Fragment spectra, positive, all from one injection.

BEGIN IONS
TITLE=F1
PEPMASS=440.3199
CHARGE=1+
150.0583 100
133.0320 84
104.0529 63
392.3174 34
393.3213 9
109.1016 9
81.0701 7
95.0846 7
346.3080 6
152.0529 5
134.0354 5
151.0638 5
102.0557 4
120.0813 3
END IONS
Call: C25H46NO3S+; most likely C25H45NO3S as [M+H]+. No structure assigned. Eluted at 8.8 min.
Peak formulas, by exact mass: 81.0701 C6H9+; 95.0846 C7H11+; 102.0557 C4H8NO2+; 104.0529 C4H10NS+; 109.1016 C8H13+; 133.0320 C5H9O2S+; 150.0583 C5H12NO2S+; 152.0529 C8H10NS+; 392.3174 C24H42NO3+

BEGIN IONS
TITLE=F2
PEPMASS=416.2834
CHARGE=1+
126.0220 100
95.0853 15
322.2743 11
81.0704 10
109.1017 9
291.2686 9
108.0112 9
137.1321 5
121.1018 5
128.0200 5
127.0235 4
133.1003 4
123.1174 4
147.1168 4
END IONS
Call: C22H42NO4S+; most likely C22H41NO4S as [M+H]+. No structure assigned. Class: Fatty Acyls. Eluted at 8.3 min.
Peak formulas, by exact mass: 81.0704 C6H9+; 95.0853 C7H11+; 108.0112 C2H6NO2S+; 109.1017 C8H13+; 121.1018 C9H13+; 123.1174 C9H15+; 126.0220 C2H8NO3S+; 133.1003 C10H13+; 137.1321 C10H17+; 291.2686 C20H35O+; 322.2743 C20H36NO2+

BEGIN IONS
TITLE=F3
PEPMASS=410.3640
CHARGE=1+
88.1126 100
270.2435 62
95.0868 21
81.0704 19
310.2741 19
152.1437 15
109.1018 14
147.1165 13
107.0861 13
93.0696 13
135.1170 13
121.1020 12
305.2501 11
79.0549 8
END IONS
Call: The ion is C25H48NO3+. Eluted at 7.9 min.
Peak formulas, by exact mass: 79.0549 C6H7+; 81.0704 C6H9+; 88.1126 C5H14N+; 93.0696 C7H9+; 107.0861 C8H11+; 109.1018 C8H13+; 121.1020 C9H13+; 135.1170 C10H15+; 147.1165 C11H15+; 152.1437 C10H18N+; 270.2435 C16H32NO2+; 310.2741 C19H36NO2+

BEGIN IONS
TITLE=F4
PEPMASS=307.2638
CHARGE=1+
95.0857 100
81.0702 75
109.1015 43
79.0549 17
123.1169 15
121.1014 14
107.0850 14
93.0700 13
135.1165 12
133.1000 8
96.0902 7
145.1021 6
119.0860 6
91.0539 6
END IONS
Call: The ion is C20H35O2+. Class: Fatty Acyls. Eluted at 7.8 min.
Peak formulas, by exact mass: 79.0549 C6H7+; 81.0702 C6H9+; 91.0539 C7H7+; 93.0700 C7H9+; 95.0857 C7H11+; 107.0850 C8H11+; 109.1015 C8H13+; 119.0860 C9H11+; 121.1014 C9H13+; 123.1169 C9H15+; 135.1165 C10H15+; 145.1021 C11H13+

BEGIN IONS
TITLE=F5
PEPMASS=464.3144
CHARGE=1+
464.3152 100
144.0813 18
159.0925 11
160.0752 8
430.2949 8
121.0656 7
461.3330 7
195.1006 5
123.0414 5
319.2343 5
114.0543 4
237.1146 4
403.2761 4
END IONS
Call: The ion is C28H43NNaO3+. This ion alone may not settle the call. Eluted at 7.9 min.
Peak formulas, by exact mass: 114.0543 C5H8NO2+; 121.0656 C8H9O+; 123.0414 C5H8NaO2+; 160.0752 C10H10NO+; 237.1146 C16H15NO+•; 464.3152 C28H43NNaO3+ (precursor)

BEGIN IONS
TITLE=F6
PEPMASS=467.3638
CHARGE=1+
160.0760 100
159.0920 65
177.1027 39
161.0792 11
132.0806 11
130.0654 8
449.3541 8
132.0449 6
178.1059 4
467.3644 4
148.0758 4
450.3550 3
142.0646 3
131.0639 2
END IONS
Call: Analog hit: FA 20:2 amide of tryptophan | [M+H]+ | delta -27.9949 | -CO. 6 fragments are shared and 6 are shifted. Likely C30H46N2O2, observed as [M+H]+. Treat the relationship as a lead only. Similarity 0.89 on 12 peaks. Eluted at 9.2 min.
Peak formulas, by exact mass: 130.0654 C9H8N+; 132.0806 C9H10N+; 142.0646 C10H8N+; 159.0920 C10H11N2+; 160.0760 C10H10NO+; 177.1027 C10H13N2O+; 449.3541 C30H45N2O+; 467.3644 C30H47N2O2+ (precursor)

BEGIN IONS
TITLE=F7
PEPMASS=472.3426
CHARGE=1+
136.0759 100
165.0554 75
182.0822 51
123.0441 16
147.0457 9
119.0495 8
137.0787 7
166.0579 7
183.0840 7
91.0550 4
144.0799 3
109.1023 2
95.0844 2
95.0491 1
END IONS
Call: The ion is C29H46NO4+. Class: Carboxylic acids and derivatives. Eluted at 8.3 min.
Peak formulas, by exact mass: 91.0550 C7H7+; 119.0495 C8H7O+; 123.0441 C7H7O2+; 136.0759 C8H10NO+; 165.0554 C9H9O3+; 182.0822 C9H12NO3+

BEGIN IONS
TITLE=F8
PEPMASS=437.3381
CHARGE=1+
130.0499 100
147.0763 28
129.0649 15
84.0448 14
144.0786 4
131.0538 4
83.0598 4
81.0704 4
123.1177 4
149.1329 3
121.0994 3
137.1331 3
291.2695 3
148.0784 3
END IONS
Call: C25H45N2O4+; most likely C25H44N2O4 as [M+H]+. No structure assigned. Class: Carboxylic acids and derivatives. Eluted at 7.8 min.
Peak formulas, by exact mass: 81.0704 C6H9+; 83.0598 C4H7N2+; 84.0448 C4H6NO+; 130.0499 C5H8NO3+; 147.0763 C5H11N2O3+

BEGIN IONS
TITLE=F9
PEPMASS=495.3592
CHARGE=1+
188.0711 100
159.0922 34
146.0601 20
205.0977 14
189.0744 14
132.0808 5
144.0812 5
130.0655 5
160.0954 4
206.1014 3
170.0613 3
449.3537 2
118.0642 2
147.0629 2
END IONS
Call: The ion is C31H47N2O3+. Class: Carboxylic acids and derivatives. Eluted at 8.8 min.
Peak formulas, by exact mass: 130.0655 C9H8N+; 132.0808 C9H10N+; 146.0601 C9H8NO+; 159.0922 C10H11N2+; 188.0711 C11H10NO2+; 205.0977 C11H13N2O2+

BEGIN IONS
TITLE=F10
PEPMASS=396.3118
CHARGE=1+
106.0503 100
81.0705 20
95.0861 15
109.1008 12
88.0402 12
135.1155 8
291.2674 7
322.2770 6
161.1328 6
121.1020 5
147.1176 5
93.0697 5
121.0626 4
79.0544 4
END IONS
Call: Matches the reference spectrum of FA 20:2 amide of serine: C23H41NO4, ion [M+H]+. Eluted at 8.0 min.
Peak formulas, by exact mass: 79.0544 C6H7+; 81.0705 C6H9+; 88.0402 C3H6NO2+; 93.0697 C7H9+; 95.0861 C7H11+; 106.0503 C3H8NO3+; 109.1008 C8H13+; 121.1020 C9H13+; 147.1176 C11H15+; 161.1328 C12H17+

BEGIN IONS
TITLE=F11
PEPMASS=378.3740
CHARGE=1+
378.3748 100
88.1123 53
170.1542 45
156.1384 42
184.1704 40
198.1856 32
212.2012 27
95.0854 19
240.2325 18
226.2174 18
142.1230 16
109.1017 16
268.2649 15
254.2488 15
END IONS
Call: The ion is C25H48NO+. Class: Fatty Acyls. Eluted at 9.7 min.
Peak formulas, by exact mass: 88.1123 C5H14N+; 95.0854 C7H11+; 109.1017 C8H13+; 142.1230 C8H16NO+; 156.1384 C9H18NO+; 170.1542 C10H20NO+; 184.1704 C11H22NO+; 198.1856 C12H24NO+; 212.2012 C13H26NO+; 226.2174 C14H28NO+; 240.2325 C15H30NO+; 254.2488 C16H32NO+; 378.3748 C25H48NO+ (precursor)

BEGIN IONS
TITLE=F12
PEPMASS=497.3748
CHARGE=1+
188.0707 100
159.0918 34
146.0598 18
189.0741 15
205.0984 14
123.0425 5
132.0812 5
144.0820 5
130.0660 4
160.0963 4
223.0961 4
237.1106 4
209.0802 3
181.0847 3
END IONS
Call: The ion is C31H49N2O3+. Class: Carboxylic acids and derivatives. Eluted at 9.1 min.
Peak formulas, by exact mass: 130.0660 C9H8N+; 132.0812 C9H10N+; 146.0598 C9H8NO+; 159.0918 C10H11N2+; 188.0707 C11H10NO2+

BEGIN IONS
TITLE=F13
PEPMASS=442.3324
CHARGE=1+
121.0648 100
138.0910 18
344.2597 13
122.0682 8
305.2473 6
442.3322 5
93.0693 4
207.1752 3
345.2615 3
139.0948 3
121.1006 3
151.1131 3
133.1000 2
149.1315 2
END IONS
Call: The ion is C28H44NO3+. Eluted at 7.8 min.
Peak formulas, by exact mass: 93.0693 C7H9+; 121.0648 C8H9O+; 138.0910 C8H12NO+; 305.2473 C20H33O2+; 344.2597 C22H34NO2+; 442.3322 C28H44NO3+ (precursor)

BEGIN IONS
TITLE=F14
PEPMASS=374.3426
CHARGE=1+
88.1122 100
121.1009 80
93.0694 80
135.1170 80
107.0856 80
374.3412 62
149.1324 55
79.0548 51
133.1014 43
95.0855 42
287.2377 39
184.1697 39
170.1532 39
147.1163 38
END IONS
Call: C25H44NO+; most likely C25H43NO as [M+H]+. No structure assigned. Class: Fatty Acyls. Eluted at 9.0 min.
Chance of each structure for C25H43NO [M+H]+: CCCCC=CCC=CCC=CCC=CCCCCC(=O)NCCCCC (in silico) (0.17); something else (0.83)
Peak formulas, by exact mass: 79.0548 C6H7+; 88.1122 C5H14N+; 93.0694 C7H9+; 95.0855 C7H11+; 107.0856 C8H11+; 121.1009 C9H13+; 133.1014 C10H13+; 135.1170 C10H15+; 147.1163 C11H15+; 149.1324 C11H17+; 170.1532 C10H20NO+; 184.1697 C11H22NO+; 287.2377 C20H31O+; 374.3412 C25H44NO+ (precursor)

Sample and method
MS platform: maXis
Preparation in this study: Fatty acids chemically coupled to amines; crude mixtures analysed by LC-MS/MS on a Bruker maXis Q-ToF in positive mode, Kinetex polar C18 column, water/acetonitrile with 0.1% formic acid gradient.
Method: LC-MS/MS positive mode, maXis Q-ToF
Material: synthetic N-acyl amide mixture from C20:2 fatty acid
Run type: standard
Project: Synthetic mixtures of acyl amides
